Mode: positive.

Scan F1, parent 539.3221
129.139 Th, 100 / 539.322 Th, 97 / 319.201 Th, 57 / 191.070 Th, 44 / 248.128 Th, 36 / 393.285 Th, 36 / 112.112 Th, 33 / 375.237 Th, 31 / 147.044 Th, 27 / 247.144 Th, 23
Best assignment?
Ion C30H43N4O5+, likely [M+H]+ of C30H42N4O5; structure open. Retention time: 7.3 min.
Structure candidates for C30H42N4O5 [M+H]+, most likely first: COc1ccc(C=CC(=O)N2CCCCNCCCNC(c3ccc(O)cc3)CC(=O)NCCC2)cc1OC (in silico) 0.13 | none of these 0.87
Assigned peaks: 539.322 C30H43N4O5+ precursor | 393.285 C21H37N4O3+ (C9H6O2 lost) | 319.201 C18H27N2O3+ | 248.128 C14H18NO3+ | 247.144 C14H19N2O2+ | 191.070 C11H11O3+ | 147.044 C9H7O2+ | 129.139 C7H17N2+ | 112.112 C7H14N+

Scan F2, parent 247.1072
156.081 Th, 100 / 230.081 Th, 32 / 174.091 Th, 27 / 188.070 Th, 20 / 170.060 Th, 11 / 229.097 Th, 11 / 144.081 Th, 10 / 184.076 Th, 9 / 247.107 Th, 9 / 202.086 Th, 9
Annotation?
Ion C13H15N2O3+, likely [M+H]+ of C13H14N2O3; structure open. Retention time: 7.3 min.
Structure candidates for C13H14N2O3 [M+H]+, most likely first: O=C(O)C1Cc2c([nH]c3ccccc23)C(CO)N1 0.43 | 2-amino-5-(1H-indol-3-yl)-4-oxopentanoic acid, NC(CC(=O)Cc1c[nH]c2ccccc12)C(=O)O 0.04 | none of these 0.53
Assigned peaks: 247.107 C13H15N2O3+ precursor | 230.081 C13H12NO3+ (NH3 lost) | 229.097 C13H13N2O2+ (H2O lost) | 202.086 C12H12NO2+ (CH3NO lost) | 188.070 C11H10NO2+ (C2H5NO lost) | 184.076 C12H10NO+ (CH5NO2 lost) | 174.091 C11H12NO+ (C2H3NO2 lost) | 170.060 C11H8NO+ (C2H7NO2 lost) | 156.081 C11H10N+ (C2H5NO3 lost) | 144.081 C10H10N+ (C3H5NO3 lost)

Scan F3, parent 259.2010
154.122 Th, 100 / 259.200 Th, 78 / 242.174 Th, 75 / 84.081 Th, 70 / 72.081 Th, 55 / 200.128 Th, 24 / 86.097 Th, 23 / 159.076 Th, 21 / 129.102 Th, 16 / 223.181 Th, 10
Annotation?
Ion C13H27N2O3+, likely [M+H]+ of C13H26N2O3; structure open. Retention time: 7.3 min.
Structure candidates for C13H26N2O3 [M+H]+, most likely first: NCCCCNC(=O)CCCCCCCC(=O)O (in silico) 0.20 | NCCCCCNC(=O)CCCCCCC(=O)O (in silico) 0.03 | none of these 0.77
Assigned peaks: 259.200 C13H27N2O3+ precursor | 242.174 C13H24NO3+ (NH3 lost) | 223.181 C13H23N2O+ (2 H2O lost) | 200.128 C10H18NO3+ (C3H9N lost) | 159.076 C6H11N2O3+ (C7H16 lost) | 154.122 C9H16NO+ (C4H11NO2 lost) | 129.102 C6H13N2O+ (C7H14O2 lost) | 86.097 C5H12N+ (C8H15NO3 lost) | 84.081 C5H10N+ (C8H17NO3 lost) | 72.081 C4H10N+ (C9H17NO3 lost)

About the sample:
Sample origin: Mus musculus
Treatment: high-fat diet
Study: The effect of Hyperoside in High-fat Fed mus on Metabolism
Repository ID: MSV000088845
